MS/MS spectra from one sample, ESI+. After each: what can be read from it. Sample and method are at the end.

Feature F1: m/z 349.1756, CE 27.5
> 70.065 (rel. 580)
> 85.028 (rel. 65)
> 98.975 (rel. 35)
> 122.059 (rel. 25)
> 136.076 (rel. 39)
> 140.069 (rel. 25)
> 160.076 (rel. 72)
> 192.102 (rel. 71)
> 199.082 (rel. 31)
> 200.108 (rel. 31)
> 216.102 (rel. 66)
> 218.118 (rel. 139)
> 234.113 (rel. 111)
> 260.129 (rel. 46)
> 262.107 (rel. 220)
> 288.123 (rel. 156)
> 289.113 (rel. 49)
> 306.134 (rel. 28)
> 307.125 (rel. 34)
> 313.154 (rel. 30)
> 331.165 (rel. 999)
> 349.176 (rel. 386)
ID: Ion formula C18H25N2O5+; adduct and structure open. (p = 0.96).
Annotated peaks: 70.065: C4H8N+; 85.028: C4H5O2+; 160.076: C10H10NO+; 192.102: C11H14NO2+; 216.102: C13H14NO2+; 218.118: C13H16NO2+; 234.113: C13H16NO3+; 260.129: C15H18NO3+ (C3H7NO2 lost); 262.107: C14H16NO4+ (C4H9NO lost); 288.123: C16H18NO4+ (C2H7NO lost); 331.165: C18H23N2O4+ (H2O lost); 349.176: precursor

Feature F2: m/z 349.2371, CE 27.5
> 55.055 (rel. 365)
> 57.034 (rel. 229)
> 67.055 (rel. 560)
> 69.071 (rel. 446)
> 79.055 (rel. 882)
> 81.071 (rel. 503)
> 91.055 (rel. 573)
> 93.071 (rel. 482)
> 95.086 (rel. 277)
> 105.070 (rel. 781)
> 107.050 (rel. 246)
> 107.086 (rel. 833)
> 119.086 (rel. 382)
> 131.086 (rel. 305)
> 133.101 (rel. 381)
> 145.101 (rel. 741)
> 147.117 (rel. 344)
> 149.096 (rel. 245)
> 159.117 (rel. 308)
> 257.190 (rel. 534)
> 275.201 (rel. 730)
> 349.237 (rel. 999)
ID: Ion formula C21H33O4+; adduct and structure open. (p = 1.00).
Annotated peaks: 55.055: C4H7+; 57.034: C3H5O+; 67.055: C5H7+; 69.071: C5H9+; 79.055: C6H7+; 81.071: C6H9+; 91.055: C7H7+; 93.071: C7H9+; 95.086: C7H11+; 105.070: C8H9+; 107.050: C7H7O+; 107.086: C8H11+; 119.086: C9H11+; 131.086: C10H11+; 133.101: C10H13+; 145.101: C11H13+; 147.117: C11H15+; 149.096: C10H13O+; 159.117: C12H15+; 257.190: C18H25O+ (C3H8O3 lost); 275.201: C18H27O2+ (C3H6O2 lost); 349.237: precursor
Ranked candidates for C21H34O5 [M+H-H2O]+: CCC=CCC1C(=O)C=CC1CCCCCCCC(=O)OCC(O)CO (38%); something else (62%)

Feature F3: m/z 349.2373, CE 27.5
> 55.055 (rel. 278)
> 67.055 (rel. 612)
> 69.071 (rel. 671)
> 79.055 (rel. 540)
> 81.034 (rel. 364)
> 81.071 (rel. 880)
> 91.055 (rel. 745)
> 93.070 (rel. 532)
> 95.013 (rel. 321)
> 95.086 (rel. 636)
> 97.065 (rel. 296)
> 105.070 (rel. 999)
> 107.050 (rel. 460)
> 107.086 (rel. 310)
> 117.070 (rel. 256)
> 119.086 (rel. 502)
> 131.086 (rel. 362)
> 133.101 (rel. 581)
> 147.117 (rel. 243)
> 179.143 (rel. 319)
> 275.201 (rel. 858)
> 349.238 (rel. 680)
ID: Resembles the [M+H-2H2O]+ spectrum of FA 18:2;O3 (m/z 293.2111); the precursor differs by +C3H4O. Ion formula C21H33O4+. The link is tentative.
Annotated peaks: 55.055: C4H7+; 67.055: C5H7+; 69.071: C5H9+; 79.055: C6H7+; 81.071: C6H9+; 91.055: C7H7+; 93.070: C7H9+; 95.086: C7H11+; 97.065: C6H9O+; 105.070: C8H9+; 107.050: C7H7O+; 107.086: C8H11+; 117.070: C9H9+; 119.086: C9H11+; 131.086: C10H11+; 133.101: C10H13+; 147.117: C11H15+; 179.143: C12H19O+; 275.201: C18H27O2+ (C3H6O2 lost); 349.238: precursor

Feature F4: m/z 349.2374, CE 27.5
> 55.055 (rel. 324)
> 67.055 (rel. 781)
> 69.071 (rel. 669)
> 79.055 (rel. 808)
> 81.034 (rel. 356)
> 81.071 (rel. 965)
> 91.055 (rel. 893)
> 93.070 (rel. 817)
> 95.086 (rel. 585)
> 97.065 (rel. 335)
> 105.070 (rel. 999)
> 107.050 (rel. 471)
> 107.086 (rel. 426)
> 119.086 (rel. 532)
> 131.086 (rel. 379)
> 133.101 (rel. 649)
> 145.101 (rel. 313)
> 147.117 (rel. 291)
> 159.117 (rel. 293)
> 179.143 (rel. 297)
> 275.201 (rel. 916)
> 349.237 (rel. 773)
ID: Ion formula C21H33O4+; adduct and structure open. (p = 1.00).
Annotated peaks: 55.055: C4H7+; 67.055: C5H7+; 69.071: C5H9+; 79.055: C6H7+; 81.034: C5H5O+; 81.071: C6H9+; 91.055: C7H7+; 93.070: C7H9+; 95.086: C7H11+; 97.065: C6H9O+; 105.070: C8H9+; 107.050: C7H7O+; 107.086: C8H11+; 119.086: C9H11+; 131.086: C10H11+; 133.101: C10H13+; 145.101: C11H13+; 147.117: C11H15+; 159.117: C12H15+; 179.143: C12H19O+; 275.201: C18H27O2+ (C3H6O2 lost); 349.237: precursor
Ranked candidates for C21H34O5 [M+H-H2O]+: CCC=CCC1C(=O)C=CC1CCCCCCCC(=O)OCC(O)CO (38%); something else (62%)

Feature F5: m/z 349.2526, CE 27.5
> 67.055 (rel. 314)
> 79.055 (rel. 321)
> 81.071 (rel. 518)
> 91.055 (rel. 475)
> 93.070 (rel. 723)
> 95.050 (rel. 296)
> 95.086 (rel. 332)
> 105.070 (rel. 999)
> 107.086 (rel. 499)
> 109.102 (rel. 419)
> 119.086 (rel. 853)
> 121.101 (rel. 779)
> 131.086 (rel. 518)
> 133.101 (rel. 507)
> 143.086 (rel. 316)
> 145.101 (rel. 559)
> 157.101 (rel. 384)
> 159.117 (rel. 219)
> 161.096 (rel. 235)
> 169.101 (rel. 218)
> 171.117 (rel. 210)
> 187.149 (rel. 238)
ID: Ion formula C25H33O+; adduct and structure open. (p = 0.91).
Annotated peaks: 67.055: C5H7+; 79.055: C6H7+; 81.071: C6H9+; 91.055: C7H7+; 93.070: C7H9+; 95.050: C6H7O+; 95.086: C7H11+; 105.070: C8H9+; 107.086: C8H11+; 109.102: C8H13+; 119.086: C9H11+; 121.101: C9H13+; 131.086: C10H11+; 133.101: C10H13+; 143.086: C11H11+; 145.101: C11H13+; 157.101: C12H13+; 159.117: C12H15+; 161.096: C11H13O+; 169.101: C13H13+; 171.117: C13H15+; 187.149: C14H19+
Ranked candidates: CC(C=O)=CC=CC=C(C)C=CC=C(C)C=CC1C(C)=CC(O)CC1(C)C as [M+H-H2O]+ (9%); CC(C=O)=CC=CC=C(C)C=CC=C(C)C=CC1C(C)=CC=CC1(C)C as [M+H]+ (in silico) (4%); CC(C)=CC=CC(C)=CC=CC(C)=CC=CC=C(C)C=CC=C(C)C=O as [M+H]+ (in silico) (3%); something else (84%)

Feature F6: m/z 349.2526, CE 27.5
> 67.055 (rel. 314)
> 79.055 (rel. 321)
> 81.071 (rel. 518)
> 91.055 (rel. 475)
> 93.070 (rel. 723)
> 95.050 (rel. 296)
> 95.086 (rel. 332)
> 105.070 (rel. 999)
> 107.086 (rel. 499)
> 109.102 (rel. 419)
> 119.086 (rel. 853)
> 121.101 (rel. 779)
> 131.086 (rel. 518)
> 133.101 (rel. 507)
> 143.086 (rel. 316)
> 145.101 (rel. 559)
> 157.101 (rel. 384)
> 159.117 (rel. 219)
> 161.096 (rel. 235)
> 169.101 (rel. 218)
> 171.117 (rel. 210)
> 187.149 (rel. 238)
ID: Ion formula C25H33O+; adduct and structure open. (p = 0.91).
Annotated peaks: 67.055: C5H7+; 79.055: C6H7+; 81.071: C6H9+; 91.055: C7H7+; 93.070: C7H9+; 95.050: C6H7O+; 95.086: C7H11+; 105.070: C8H9+; 107.086: C8H11+; 109.102: C8H13+; 119.086: C9H11+; 121.101: C9H13+; 131.086: C10H11+; 133.101: C10H13+; 143.086: C11H11+; 145.101: C11H13+; 157.101: C12H13+; 159.117: C12H15+; 161.096: C11H13O+; 169.101: C13H13+; 171.117: C13H15+; 187.149: C14H19+
Ranked candidates: CC(C=O)=CC=CC=C(C)C=CC=C(C)C=CC1C(C)=CC(O)CC1(C)C as [M+H-H2O]+ (9%); CC(C=O)=CC=CC=C(C)C=CC=C(C)C=CC1C(C)=CC=CC1(C)C as [M+H]+ (in silico) (4%); CC(C)=CC=CC(C)=CC=CC(C)=CC=CC=C(C)C=CC=C(C)C=O as [M+H]+ (in silico) (3%); something else (84%)

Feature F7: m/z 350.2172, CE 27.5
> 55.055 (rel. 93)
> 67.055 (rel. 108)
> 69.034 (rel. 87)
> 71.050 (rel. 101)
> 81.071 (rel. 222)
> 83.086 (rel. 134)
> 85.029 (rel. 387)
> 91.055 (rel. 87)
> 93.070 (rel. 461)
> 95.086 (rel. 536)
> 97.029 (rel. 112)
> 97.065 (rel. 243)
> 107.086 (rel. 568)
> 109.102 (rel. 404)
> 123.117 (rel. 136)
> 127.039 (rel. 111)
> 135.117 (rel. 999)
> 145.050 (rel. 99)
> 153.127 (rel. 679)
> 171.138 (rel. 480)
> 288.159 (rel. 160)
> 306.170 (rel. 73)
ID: Ion formula C16H32NO7+; adduct and structure open. (p = 1.00).
Annotated peaks: 55.055: C4H7+; 67.055: C5H7+; 69.034: C4H5O+; 71.050: C4H7O+; 81.071: C6H9+; 83.086: C6H11+; 85.029: C4H5O2+; 91.055: C7H7+; 93.070: C7H9+; 95.086: C7H11+; 97.029: C5H5O2+; 97.065: C6H9O+; 107.086: C8H11+; 109.102: C8H13+; 123.117: C9H15+; 127.039: C6H7O3+; 135.117: C10H15+; 145.050: C6H9O4+; 153.127: C10H17O+; 171.138: C10H19O2+

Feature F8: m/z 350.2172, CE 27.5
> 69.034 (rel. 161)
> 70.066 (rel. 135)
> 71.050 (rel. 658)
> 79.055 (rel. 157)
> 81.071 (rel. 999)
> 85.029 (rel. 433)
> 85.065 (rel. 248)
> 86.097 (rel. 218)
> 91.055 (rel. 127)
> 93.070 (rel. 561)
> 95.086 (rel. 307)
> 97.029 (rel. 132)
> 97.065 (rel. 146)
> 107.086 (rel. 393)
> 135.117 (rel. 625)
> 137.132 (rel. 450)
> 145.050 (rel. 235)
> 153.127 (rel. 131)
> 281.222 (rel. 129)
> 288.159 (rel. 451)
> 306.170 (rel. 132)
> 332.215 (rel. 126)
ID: Ion formula C16H32NO7+; adduct and structure open. (p = 0.99).
Annotated peaks: 69.034: C4H5O+; 71.050: C4H7O+; 79.055: C6H7+; 81.071: C6H9+; 85.029: C4H5O2+; 85.065: C5H9O+; 91.055: C7H7+; 93.070: C7H9+; 95.086: C7H11+; 97.029: C5H5O2+; 97.065: C6H9O+; 107.086: C8H11+; 135.117: C10H15+; 137.132: C10H17+; 145.050: C6H9O4+; 153.127: C10H17O+

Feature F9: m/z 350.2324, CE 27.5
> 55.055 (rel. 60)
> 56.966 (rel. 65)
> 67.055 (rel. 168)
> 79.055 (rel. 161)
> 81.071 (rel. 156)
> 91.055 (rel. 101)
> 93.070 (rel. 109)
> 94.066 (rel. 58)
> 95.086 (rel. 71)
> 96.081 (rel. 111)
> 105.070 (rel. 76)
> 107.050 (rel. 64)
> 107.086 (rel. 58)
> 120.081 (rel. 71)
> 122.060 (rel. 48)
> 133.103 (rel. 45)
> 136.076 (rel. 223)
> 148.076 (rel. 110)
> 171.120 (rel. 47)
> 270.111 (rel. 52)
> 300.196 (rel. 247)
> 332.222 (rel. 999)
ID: Ion formula C20H32NO4+; adduct and structure open. (p = 1.00).
Annotated peaks: 55.055: C4H7+; 67.055: C5H7+; 79.055: C6H7+; 81.071: C6H9+; 91.055: C7H7+; 93.070: C7H9+; 94.066: C6H8N+; 95.086: C7H11+; 96.081: C6H10N+; 105.070: C8H9+; 107.050: C7H7O+; 107.086: C8H11+; 120.081: C8H10N+; 122.060: C7H8NO+; 136.076: C8H10NO+; 148.076: C9H10NO+; 300.196: C19H26NO2+ (CH6O2 lost); 332.222: C20H30NO3+ (H2O lost)

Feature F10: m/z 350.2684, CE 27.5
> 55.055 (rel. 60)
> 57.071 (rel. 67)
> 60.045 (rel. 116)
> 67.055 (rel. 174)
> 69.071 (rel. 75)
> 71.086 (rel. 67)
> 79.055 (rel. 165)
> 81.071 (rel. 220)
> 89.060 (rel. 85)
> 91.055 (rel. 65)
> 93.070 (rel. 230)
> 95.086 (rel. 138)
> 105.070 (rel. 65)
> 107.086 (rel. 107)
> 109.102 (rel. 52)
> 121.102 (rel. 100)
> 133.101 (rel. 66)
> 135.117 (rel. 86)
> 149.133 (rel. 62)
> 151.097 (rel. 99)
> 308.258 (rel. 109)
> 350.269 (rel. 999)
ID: Ion formula C21H36NO3+; adduct and structure open. (p = 1.00).
Annotated peaks: 55.055: C4H7+; 57.071: C4H9+; 60.045: C2H6NO+; 67.055: C5H7+; 69.071: C5H9+; 71.086: C5H11+; 79.055: C6H7+; 81.071: C6H9+; 91.055: C7H7+; 93.070: C7H9+; 95.086: C7H11+; 105.070: C8H9+; 107.086: C8H11+; 109.102: C8H13+; 121.102: C9H13+; 133.101: C10H13+; 135.117: C10H15+; 149.133: C11H17+; 350.269: precursor

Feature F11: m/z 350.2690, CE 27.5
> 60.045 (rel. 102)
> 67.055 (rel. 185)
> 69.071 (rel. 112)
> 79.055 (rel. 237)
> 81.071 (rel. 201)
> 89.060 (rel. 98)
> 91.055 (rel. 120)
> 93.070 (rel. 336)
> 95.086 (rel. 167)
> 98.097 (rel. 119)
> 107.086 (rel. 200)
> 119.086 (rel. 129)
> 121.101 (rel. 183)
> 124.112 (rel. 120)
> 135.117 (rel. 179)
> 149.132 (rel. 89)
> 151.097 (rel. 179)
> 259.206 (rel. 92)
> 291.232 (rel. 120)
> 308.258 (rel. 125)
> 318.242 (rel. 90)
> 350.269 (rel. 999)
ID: Ion formula C21H36NO3+; adduct and structure open. (p = 1.00).
Annotated peaks: 60.045: C2H6NO+; 67.055: C5H7+; 69.071: C5H9+; 79.055: C6H7+; 81.071: C6H9+; 91.055: C7H7+; 93.070: C7H9+; 95.086: C7H11+; 98.097: C6H12N+; 107.086: C8H11+; 119.086: C9H11+; 121.101: C9H13+; 124.112: C8H14N+; 135.117: C10H15+; 149.132: C11H17+; 259.206: C18H27O+ (C3H9NO2 lost); 308.258: C19H34NO2+ (C2H2O lost); 350.269: precursor

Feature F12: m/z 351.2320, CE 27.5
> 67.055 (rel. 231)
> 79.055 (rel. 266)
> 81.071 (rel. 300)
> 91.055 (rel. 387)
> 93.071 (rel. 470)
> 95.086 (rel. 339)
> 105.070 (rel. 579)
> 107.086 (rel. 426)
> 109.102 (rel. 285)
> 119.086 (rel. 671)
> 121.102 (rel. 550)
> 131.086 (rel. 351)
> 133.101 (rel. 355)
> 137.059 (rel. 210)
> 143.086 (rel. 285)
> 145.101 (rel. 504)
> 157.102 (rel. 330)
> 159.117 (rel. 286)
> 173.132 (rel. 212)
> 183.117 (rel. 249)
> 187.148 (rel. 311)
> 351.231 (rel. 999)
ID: Ion formula C24H31O2+; adduct and structure open. (p = 1.00).
Annotated peaks: 67.055: C5H7+; 79.055: C6H7+; 81.071: C6H9+; 91.055: C7H7+; 93.071: C7H9+; 95.086: C7H11+; 105.070: C8H9+; 107.086: C8H11+; 109.102: C8H13+; 119.086: C9H11+; 121.102: C9H13+; 131.086: C10H11+; 133.101: C10H13+; 137.059: C8H9O2+; 143.086: C11H11+; 145.101: C11H13+; 157.102: C12H13+; 159.117: C12H15+; 173.132: C13H17+; 183.117: C14H15+; 187.148: C14H19+; 351.231: precursor
Ranked candidates: Bufalin, CC12CCC(O)CC1CCC1C2CCC2(C)C(c3ccc(=O)oc3)CCC12O as [M+H-2H2O]+ (7%); CC1=CC2=CCC3C(C(O)CC4(C)C3C3CC3C43CCC(=O)O3)C2(C)CC1 as [M+H-H2O]+ (4%); something else (89%)

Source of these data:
Organism listed for the study: Boehmeria nivea
Instrument: Q Exactive
Study: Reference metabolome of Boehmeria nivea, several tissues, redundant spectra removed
